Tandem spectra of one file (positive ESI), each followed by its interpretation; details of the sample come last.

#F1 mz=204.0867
MAJOR [>30%]: 60.0448 [C2H6NO+ loss of C6H8O4],204.0867 [C8H14NO5+ (precursor)],114.0550 [C5H8NO2+ loss of C3H6O3]
MODERATE [10-30%]: 96.0444 [C5H6NO+ loss of C3H8O4],99.0441 [C5H7O2+ loss of C3H7NO3],97.0284 [C5H5O2+ loss of C3H9NO3],126.0550 [C6H8NO2+ loss of C2H6O3],85.0285 [C4H5O2+ loss of C4H9NO3]
MINOR [<10%]: 139.0754,168.0657 [C8H10NO3+ loss of 2 H2O]
Assignment: The ion is C8H14NO5+. Likely class: Organooxygen compounds. tR 79 s.

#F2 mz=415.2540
MAJOR [>30%]: 89.0598 [C4H9O2+],133.0859
MODERATE [10-30%]: 177.1122 [C8H17O4+]
MINOR [<10%]: 87.0441 [C4H7O2+]
Assignment: C18H38O10, [M+H]+: Nonaethylene glycol or an isomer (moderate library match). OCCOCCOCCOCCOCCOCCOCCOCCOCCO. tR 80 s.

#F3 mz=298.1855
MAJOR [>30%]: 87.0441 [C4H7O2+]
MODERATE [10-30%]: 99.0441 [C5H7O2+ loss of C7H21NO5],89.0597 [C4H9O2+],175.0966,103.0390 [C4H7O3+ loss of C8H21NO4],117.0546 [C5H9O3+ loss of C7H19NO4]
MINOR [<10%]: 133.0860,131.0703 [C6H11O3+ loss of C6H17NO4],73.0286 [C3H5O2+]
Assignment: C12H28NO7+; most likely C12H24O7 as [M+NH4]+. No structure assigned. tR 80 s.
Possible structures for C12H24O7 [M+NH4]+ (probability): O=CCOCCOCCOCCOCCOCCO 0.19; 1,4,7,10,13,16-hexaoxacyclooctadecan-2-ol, OC1COCCOCCOCCOCCOCCO1 0.06; none of these 0.75

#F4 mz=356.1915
MAJOR [>30%]: 89.0597 [C4H9O2+],73.0287 [C3H5O2+],133.0858,103.0389 [C4H7O3+]
MODERATE [10-30%]: 87.0441 [C4H7O2+],293.1231 [C12H21O8+ loss of C2H9NO],356.1911 [C14H30NO9+ (precursor)],99.0438 [C5H7O2+],130.1592,177.1124 [C8H17O4+ loss of C6H13NO5]
Assignment: Ion formula probably C14H30NO9+. tR 81 s.

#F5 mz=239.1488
MAJOR [>30%]: 89.0598 [C4H9O2+ loss of C6H14O4],117.0546 [C5H9O3+ loss of C5H14O3],133.0859
MODERATE [10-30%]: 223.1178 [C9H19O6+ loss of CH4],59.0496 [C3H7O+ loss of C7H16O5]
MINOR [<10%]: 87.0441 [C4H7O2+ loss of C6H16O4],195.1227 [C8H19O5+ loss of C2H4O],239.1488 [C10H23O6+ (precursor)],103.0754 [C5H11O2+ loss of C5H12O4],163.0965 [C7H15O4+ loss of C3H8O2]
Assignment: C10H23O6+; most likely C10H22O6 as [M+H]+. No structure assigned. Likely class: Organooxygen compounds. tR 81 s.
Possible structures for C10H22O6 [M+H]+ (probability): pentaethylene glycol, OCCOCCOCCOCCOCCO 0.30; 2-[2-[2-(2,2-dimethoxyethoxy)ethoxy]ethoxy]ethanol, COC(COCCOCCOCCO)OC 0.06; COCOCCOCCOCCOCCO (in silico) 0.05; none of these 0.59

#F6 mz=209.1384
MAJOR [>30%]: 59.0496 [C3H7O+ loss of C6H14O4],103.0753 [C5H11O2+ loss of C4H10O3],89.0597 [C4H9O2+ loss of C5H12O3]
MODERATE [10-30%]: 133.0859
MINOR [<10%]: 209.1384 [C9H21O5+ (precursor)],147.1014 [C7H15O3+ loss of C2H6O2]
Assignment: The ion is C9H21O5+. tR 83 s.

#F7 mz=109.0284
MAJOR [>30%]: 81.0336 [C5H5O+ loss of CO],109.0284 [C6H5O2+ (precursor)]
MODERATE [10-30%]: 53.0391 [C4H5+ loss of C2O2],87.0041
Assignment: The ion is C6H5O2+. tR 85 s.
Possible structures (probability): 1,4-benzoquinone, O=C1C=CC(=O)C=C1 as [M+H]+ 0.27; 5-Hydroxymethyl-2-furancarboxaldehyde, O=Cc1ccc(CO)o1 as [M+H-H2O]+ 0.10; 1,2-Benzoquinone, O=C1C=CC=CC1=O as [M+H]+ 0.06; none of these 0.57

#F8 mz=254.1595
MAJOR [>30%]: 87.0441 [C4H7O2+ loss of C6H17NO4],175.0965 [C8H15O4+ loss of C2H9NO2],165.0546
MODERATE [10-30%]: 89.0597 [C4H9O2+ loss of C6H15NO4]
MINOR [<10%]: 151.0965 [C6H15O4+ loss of C4H9NO2],115.0753 [C6H11O2+ loss of C4H13NO4],131.0702 [C6H11O3+ loss of C4H13NO3],193.1069 [C8H17O5+ loss of C2H7NO],117.0545 [C5H9O3+ loss of C5H15NO3],121.0284 [C7H5O2+ loss of C3H19NO4]
Assignment: C10H24NO6+; most likely C10H20O6 as [M+NH4]+. No structure assigned. tR 86 s.

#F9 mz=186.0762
MAJOR [>30%]: 85.0285 [C4H5O2+ loss of C4H7NO2],114.0550 [C5H8NO2+ loss of C3H4O2],186.0762 [C8H12NO4+ (precursor)],126.0550 [C6H8NO2+ loss of C2H4O2]
MODERATE [10-30%]: 99.0441 [C5H7O2+ loss of C3H5NO2],163.9401,84.9598
MINOR [<10%]: 55.9349,127.0389 [C6H7O3+ loss of C2H5NO],181.9509
Assignment: The ion is C8H12NO4+. tR 87 s.

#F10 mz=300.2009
MAJOR [>30%]: 89.0597 [C4H9O2+],133.0859,283.1746 [C12H27O7+ loss of NH3]
MODERATE [10-30%]: 177.1122
Assignment: [M+NH4]+ of C12H26O7: Hexaethylene glycol, OCCOCCOCCOCCOCCOCCO. tR 90 s.
Possible structures for C12H26O7 [M+NH4]+ (probability): Hexaethylene glycol, OCCOCCOCCOCCOCCOCCO 0.95; none of these 0.05

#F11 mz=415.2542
MAJOR [>30%]: 89.0597 [C4H9O2+],133.0859
MODERATE [10-30%]: 177.1122 [C8H17O4+]
MINOR [<10%]: 87.0441 [C4H7O2+],117.0182
Assignment: Formula C18H38O10, ion [M+H]+. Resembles Nonaethylene glycol (OCCOCCOCCOCCOCCOCCOCCOCCOCCO) but not peak for peak; possibly an isomer. tR 90 s.

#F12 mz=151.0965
MAJOR [>30%]: 89.0598 [C4H9O2+ loss of C2H6O2]
MODERATE [10-30%]: 139.0516,128.0191,100.0243
MINOR [<10%]: 105.0034,126.0439,86.0601,130.0461
Assignment: C6H15O4+; most likely C6H14O4 as [M+H]+. No structure assigned. tR 94 s.
Possible structures for C6H14O4 [M+H]+ (probability): Triethylene glycol, OCCOCCOCCO 0.54; none of these 0.46

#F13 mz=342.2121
MAJOR [>30%]: 87.0441 [C4H7O2+]
MODERATE [10-30%]: 131.0703 [C6H11O3+],89.0597 [C4H9O2+],99.0440 [C5H7O2+]
MINOR [<10%]: 133.0858,117.0546 [C5H9O3+],85.0285 [C4H5O2+],113.0597 [C6H9O2+],127.0389 [C6H7O3+],73.0286 [C3H5O2+]
Assignment: C14H32NO8+; most likely C14H28O8 as [M+NH4]+. No structure assigned. tR 96 s.
Possible structures for C14H28O8 [M+NH4]+ (probability): formylmethyl hexaethylene glycol, O=CCOCCOCCOCCOCCOCCOCCO 0.19; O=C(O)CCCOCCOCCOCCOCCOCCO (in silico) 0.04; 1,4,7,10,13,16-hexaoxacycloicosane-18,19-diol, OC1COCCOCCOCCOCCOCCOCC1O 0.04; none of these 0.73

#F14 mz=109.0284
MAJOR [>30%]: 81.0336 [C5H5O+ loss of CO],109.0284 [C6H5O2+ (precursor)]
MODERATE [10-30%]: 87.0041
MINOR [<10%]: 53.0391 [C4H5+ loss of C2O2]
Assignment: The ion is C6H5O2+. tR 96 s.
Possible structures (probability): 1,4-benzoquinone, O=C1C=CC(=O)C=C1 as [M+H]+ 0.27; 5-Hydroxymethyl-2-furancarboxaldehyde, O=Cc1ccc(CO)o1 as [M+H-H2O]+ 0.10; 1,2-Benzoquinone, O=C1C=CC=CC1=O as [M+H]+ 0.06; none of these 0.57

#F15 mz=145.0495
MAJOR [>30%]: 99.0440 [C5H7O2+ loss of CH2O2],127.0389 [C6H7O3+ loss of H2O]
MODERATE [10-30%]: 71.0494 [C4H7O+ loss of C2H2O3],85.0285 [C4H5O2+ loss of C2H4O2],84.9598,145.0496 [C6H9O4+ (precursor)],122.0192,97.0284 [C5H5O2+ loss of CH4O2],69.0338 [C4H5O+ loss of C2H4O3],81.0336 [C5H5O+ loss of CH2O2 + H2O]
Assignment: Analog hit: Monomethyl glutaric acid | COC(=O)CCCC(=O)O | [M+H-H2O]+ | delta +15.9949 | +O. Ion formula C6H9O4+. Reads as an extra oxygen (hydroxylated or oxidized form). The scaffold is a hypothesis. tR 97 s.

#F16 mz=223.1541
MAJOR [>30%]: 73.0287 [C3H5O2+ loss of C7H18O3],99.0804 [C6H11O+ loss of C4H12O4],81.0700 [C6H9+ loss of C4H14O5],143.1067 [C8H15O2+ loss of C2H8O3],69.0702 [C5H9+ loss of C5H14O5]
MODERATE [10-30%]: 83.0856 [C6H11+ loss of C4H12O5],71.0494 [C4H7O+ loss of C6H16O4],87.0441 [C4H7O2+ loss of C6H16O3],131.1067 [C7H15O2+ loss of C3H8O3],55.0547 [C4H7+ loss of C6H16O5]
Assignment: C10H23O5+; most likely C10H22O5 as [M+H]+. No structure assigned. tR 98 s.
Possible structures for C10H22O5 [M+H]+ (probability): CC(C)C(O)(COCCO)COCCO 0.15; CCC(CO)(COCCO)COCCO (in silico) 0.13; none of these 0.72

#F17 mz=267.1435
MAJOR [>30%]: 117.0546 [C5H9O3+ loss of C6H14O4],89.0598 [C4H9O2+ loss of C7H14O5],59.0496 [C3H7O+]
MODERATE [10-30%]: 133.0859,73.0287 [C3H5O2+ loss of C8H18O5]
MINOR [<10%]: 87.0442 [C4H7O2+ loss of C7H16O5]
Assignment: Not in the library, but it fragments like 2,5,8,11,14-Pentaoxahexadecan-16-ol (COCCOCCOCCOCCOCCO) offset by +13.9793 = +O -H2. Formula C11H22O7, [M+H]+. Most simply CH2 oxidized to a carbonyl, position undetermined. The scaffold is a hypothesis. tR 99 s.

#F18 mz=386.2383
MAJOR [>30%]: 103.0390 [C4H7O3+],89.0598 [C4H9O2+],133.0860,87.0442 [C4H7O2+],147.0652 [C6H11O4+]
MODERATE [10-30%]: 341.1808 [C14H29O9+ loss of C2H7N],386.2379 [C16H36NO9+ (precursor)],323.1700 [C14H27O8+ loss of C2H9NO],191.0916 [C8H15O5+ loss of C8H21NO4],60.0813
Assignment: C16H36NO9+; most likely C16H32O9 as [M+NH4]+. No structure assigned. tR 100 s.
Possible structures for C16H32O9 [M+NH4]+ (probability): CCOC(=O)COCCOCCOCCOCCOCCOCCO 0.14; none of these 0.86

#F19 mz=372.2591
MAJOR [>30%]: 89.0598 [C4H9O2+],133.0859,327.2011 [C14H31O8+ loss of C2H7N]
MODERATE [10-30%]: 177.1122 [C8H17O4+ loss of C8H21NO4]
MINOR [<10%]: 372.2594 [C16H38NO8+ (precursor)],239.1490 [C10H23O6+ loss of C6H15NO2],328.2045,283.1745 [C12H27O7+ loss of C4H11NO],221.1386
Assignment: C16H38NO8+; most likely C16H34O8 as [M+NH4]+. No structure assigned. tR 100 s.
Possible structures for C16H34O8 [M+NH4]+ (probability): CCOCCOCCOCCOCCOCCOCCOCCO 0.20; none of these 0.80

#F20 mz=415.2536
MAJOR [>30%]: 89.0597 [C4H9O2+],133.0859
MODERATE [10-30%]: 177.1123 [C8H17O4+]
MINOR [<10%]: 87.0441 [C4H7O2+]
Assignment: Formula C18H38O10, ion [M+H]+. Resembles Nonaethylene glycol (OCCOCCOCCOCCOCCOCCOCCOCCOCCO) but not peak for peak; possibly an isomer. tR 101 s.

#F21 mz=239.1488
MAJOR [>30%]: 89.0597 [C4H9O2+ loss of C6H14O4],117.0909 [C6H13O2+ loss of C4H10O4],73.0650 [C4H9O+ loss of C6H14O5],223.1541,133.0858
MINOR [<10%]: 177.1120 [C8H17O4+ loss of C2H6O2],161.1171 [C8H17O3+ loss of C2H6O3],179.1277 [C8H19O4+ loss of C2H4O2]
Assignment: C10H23O6+; most likely C10H22O6 as [M+H]+. No structure assigned. Likely class: Organooxygen compounds. tR 103 s.
Possible structures for C10H22O6 [M+H]+ (probability): pentaethylene glycol, OCCOCCOCCOCCOCCO 0.25; CCOCCOCCOCCOCCOO (in silico) 0.12; none of these 0.63

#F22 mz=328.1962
MAJOR [>30%]: 89.0597 [C4H9O2+],117.0546 [C5H9O3+],133.0859,73.0286 [C3H5O2+],283.1746 [C12H27O7+ loss of CH3NO]
MODERATE [10-30%]: 177.1122 [C8H17O4+ loss of C5H13NO4],311.1693 [C13H27O8+ loss of NH3],59.0496 [C3H7O+]
MINOR [<10%]: 161.0809 [C7H13O4+ loss of C6H17NO4],87.0441 [C4H7O2+]
Assignment: C13H30NO8+; most likely C13H26O8 as [M+NH4]+. No structure assigned. tR 109 s.
Possible structures for C13H26O8 [M+NH4]+ (probability): O=COCCOCCOCCOCCOCCOCCO 0.45; COC(=O)COCCOCCOCCOCCOCCO 0.11; none of these 0.44

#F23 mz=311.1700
MAJOR [>30%]: 117.0546 [C5H9O3+ loss of C8H18O5],89.0597 [C4H9O2+]
MODERATE [10-30%]: 59.0496 [C3H7O+],99.0440 [C5H7O2+],133.0859
MINOR [<10%]: 87.0441 [C4H7O2+],73.0286 [C3H5O2+],161.0808 [C7H13O4+ loss of C6H14O4],267.1797 [C12H27O6+ loss of CO2]
Assignment: The ion is C13H27O8+. tR 111 s.

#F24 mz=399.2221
MAJOR [>30%]: 99.0440 [C5H7O2+]
MODERATE [10-30%]: 89.0597 [C4H9O2+],117.0546 [C5H9O3+],73.0287 [C3H5O2+],133.0859
MINOR [<10%]: 161.0809 [C7H13O4+]
Assignment: C17H35O10+; most likely C17H34O10 as [M+H]+. No structure assigned. Likely class: Carboxylic acids and derivatives. tR 114 s.
Possible structures for C17H34O10 [M+H]+ (probability): O=C(O)CCOCCOCCOCCOCCOCCOCCOCCO 0.12; O=C(CCOCCOCCOCCOCCO)OCCOCCOCCO (in silico) 0.06; none of these 0.82

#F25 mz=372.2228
MAJOR [>30%]: 89.0597 [C4H9O2+],73.0286 [C3H5O2+],133.0858
MODERATE [10-30%]: 327.2008 [C14H31O8+ loss of CH3NO],177.1120 [C8H17O4+ loss of C7H17NO5]
MINOR [<10%]: 355.1963 [C15H31O9+ loss of NH3]
Assignment: C15H34NO9+; most likely C15H30O9 as [M+NH4]+. No structure assigned. tR 115 s.
Possible structures for C15H30O9 [M+NH4]+ (probability): O=COCCOCCOCCOCCOCCOCCOCCO (in silico) 0.22; O=C(O)CCOCCOCCOCCOCCOCCOCCO 0.05; none of these 0.73

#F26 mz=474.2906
MAJOR [>30%]: 89.0597 [C4H9O2+],103.0389 [C4H7O3+],87.0441 [C4H7O2+],133.0859,99.0440 [C5H7O2+]
MODERATE [10-30%]: 177.1122 [C8H17O4+],429.2331 [C18H37O11+ loss of C2H7N],131.0703 [C6H11O3+],147.0652 [C6H11O4+],113.0596 [C6H9O2+]
Assignment: C20H44NO11+; most likely C20H40O11 as [M+NH4]+. No structure assigned. tR 116 s.
Possible structures for C20H40O11 [M+NH4]+ (probability): CCOC(=O)COCCOCCOCCOCCOCCOCCOCCOCCO (in silico) 0.19; none of these 0.81

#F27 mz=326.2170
MAJOR [>30%]: 115.0753 [C6H11O2+]
MODERATE [10-30%]: 73.0286 [C3H5O2+],89.0597 [C4H9O2+]
MINOR [<10%]: 133.0859,159.1016 [C8H15O3+ loss of C6H17NO4]
Assignment: C14H32NO7+; most likely C14H28O7 as [M+NH4]+. No structure assigned. tR 116 s.
Possible structures for C14H28O7 [M+NH4]+ (probability): CC(=O)CCOCCOCCOCCOCCOCCO 0.41; C=COCCOCCOCCOCCOCCOCCO 0.26; CCCC(=O)OCCOCCOCCOCCOCCO 0.03; none of these 0.30

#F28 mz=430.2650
MAJOR [>30%]: 89.0597 [C4H9O2+],133.0859,283.1746 [C12H27O7+ loss of C6H13NO3]
MODERATE [10-30%]: 73.0286 [C3H5O2+],175.0965 [C8H15O4+],87.0441 [C4H7O2+],177.1121 [C8H17O4+],127.0753 [C7H11O2+],115.0753 [C6H11O2+],99.0440 [C5H7O2+]
Assignment: C18H40NO10+; most likely C18H36O10 as [M+NH4]+. No structure assigned. tR 121 s.
Possible structures for C18H36O10 [M+NH4]+ (probability): COC(=O)CCOCCOCCOCCOCCOCCOCCOCCO 0.17; none of these 0.83

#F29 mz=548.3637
MAJOR [>30%]: 89.0597 [C4H9O2+],133.0860
MODERATE [10-30%]: 177.1122 [C8H17O4+],87.0441 [C4H7O2+]
MINOR [<10%]: 503.3056 [C22H47O12+ loss of C2H7N],99.0441 [C5H7O2+],103.0390 [C4H7O3+],131.0704 [C6H11O3+],548.3633 [C24H54NO12+ (precursor)]
Assignment: C24H54NO12+; most likely C24H50O12 as [M+NH4]+. No structure assigned. Likely class: Organooxygen compounds. tR 123 s.
Possible structures for C24H50O12 [M+NH4]+ (probability): CCOCCOCCOCCOCCOCCOCCOCCOCCOCCOCCOCCO (in silico) 0.13; none of these 0.87

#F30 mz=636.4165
MAJOR [>30%]: 89.0598 [C4H9O2+],133.0859
MODERATE [10-30%]: 177.1122 [C8H17O4+],87.0441 [C4H7O2+]
MINOR [<10%]: 99.0441 [C5H7O2+],131.0703 [C6H11O3+]
Assignment: C28H62NO14+; most likely C28H58O14 as [M+NH4]+. No structure assigned. tR 129 s.
Possible structures for C28H58O14 [M+NH4]+ (probability): CCOCCOCCOCCOCCOCCOCCOCCOCCOCCOCCOCCOCCOCCO 0.19; OCCOCCOCCOCCOCCOCCOCCCCOCCOCCOCCOCCOCCOCCO (in silico) 0.13; none of these 0.68

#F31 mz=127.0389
MAJOR [>30%]: 109.0284 [C6H5O2+ loss of H2O],81.0336 [C5H5O+ loss of CH2O2]
MODERATE [10-30%]: 127.0389 [C6H7O3+ (precursor)]
Assignment: The ion is C6H7O3+. tR 134 s.

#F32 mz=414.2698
MAJOR [>30%]: 89.0597 [C4H9O2+],133.0859,87.0441 [C4H7O2+]
MODERATE [10-30%]: 99.0440 [C5H7O2+],221.0809 [C12H13O4+ loss of C6H27NO5],177.1121 [C8H17O4+],127.0754 [C7H11O2+],131.0702 [C6H11O3+],73.0286 [C3H5O2+]
MINOR [<10%]: 175.0965 [C8H15O4+]
Assignment: C18H40NO9+; most likely C18H36O9 as [M+NH4]+. No structure assigned. tR 139 s.

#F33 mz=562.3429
MAJOR [>30%]: 89.0597 [C4H9O2+],133.0859
MODERATE [10-30%]: 87.0441 [C4H7O2+],99.0440 [C5H7O2+],103.0389 [C4H7O3+],177.1121 [C8H17O4+],73.0286 [C3H5O2+]
MINOR [<10%]: 99.0805 [C6H11O+],127.0754 [C7H11O2+],131.0702 [C6H11O3+]
Assignment: C24H52NO13+; most likely C24H48O13 as [M+NH4]+. No structure assigned. tR 146 s.
Possible structures for C24H48O13 [M+NH4]+ (probability): COC(=O)CCOCCOCCOCCOCCOCCOCCOCCOCCOCCOCCO 0.47; none of these 0.53

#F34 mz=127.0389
MAJOR [>30%]: 109.0284 [C6H5O2+ loss of H2O],81.0336 [C5H5O+ loss of CH2O2]
MODERATE [10-30%]: 127.0389 [C6H7O3+ (precursor)]
MINOR [<10%]: 84.9597
Assignment: The ion is C6H7O3+. tR 155 s.

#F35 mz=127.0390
MAJOR [>30%]: 109.0284 [C6H5O2+ loss of H2O],81.0336 [C5H5O+ loss of CH2O2]
MODERATE [10-30%]: 127.0390 [C6H7O3+ (precursor)]
MINOR [<10%]: 84.9598
Assignment: The ion is C6H7O3+. tR 166 s.

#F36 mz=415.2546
MAJOR [>30%]: 89.0598 [C4H9O2+],133.0860
MODERATE [10-30%]: 177.1123 [C8H17O4+]
MINOR [<10%]: 87.0441 [C4H7O2+],99.0441,73.0288
Assignment: Tentative: Nonaethylene glycol (C18H38O10, [M+H]+), OCCOCCOCCOCCOCCOCCOCCOCCOCCO, or a close isomer. tR 173 s.

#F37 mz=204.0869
MAJOR [>30%]: 60.0448 [C2H6NO+ loss of C6H8O4],204.0867 [C8H14NO5+ (precursor)],114.0551 [C5H8NO2+ loss of C3H6O3],96.0444 [C5H6NO+ loss of C3H8O4],97.0285 [C5H5O2+ loss of C3H9NO3]
MODERATE [10-30%]: 126.0549 [C6H8NO2+ loss of C2H6O3],138.0550 [C7H8NO2+ loss of CH6O3],168.0656 [C8H10NO3+ loss of 2 H2O],68.0498 [C4H6N+ loss of C4H8O5],85.0285 [C4H5O2+ loss of C4H9NO3]
Assignment: Level 3: related to the [M+H-H2O]+ ion of Glucosamine, NC1C(O)OC(CO)C(O)C1O, with +C2H2O (+42.0106 Da). That gives C8H14NO5+. Treat the relationship as a lead only. tR 173 s.

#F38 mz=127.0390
MAJOR [>30%]: 109.0284 [C6H5O2+ loss of H2O],81.0336 [C5H5O+ loss of CH2O2]
MODERATE [10-30%]: 127.0390 [C6H7O3+ (precursor)]
MINOR [<10%]: 84.9597
Assignment: The ion is C6H7O3+. tR 177 s.

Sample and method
Source given for the study: environmental samples
Mass spectrometer: Q Exactive
Preparation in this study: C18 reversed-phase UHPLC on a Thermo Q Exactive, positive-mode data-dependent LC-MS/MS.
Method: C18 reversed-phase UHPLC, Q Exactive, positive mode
Study: EMP 500 Metabolomics
MassIVE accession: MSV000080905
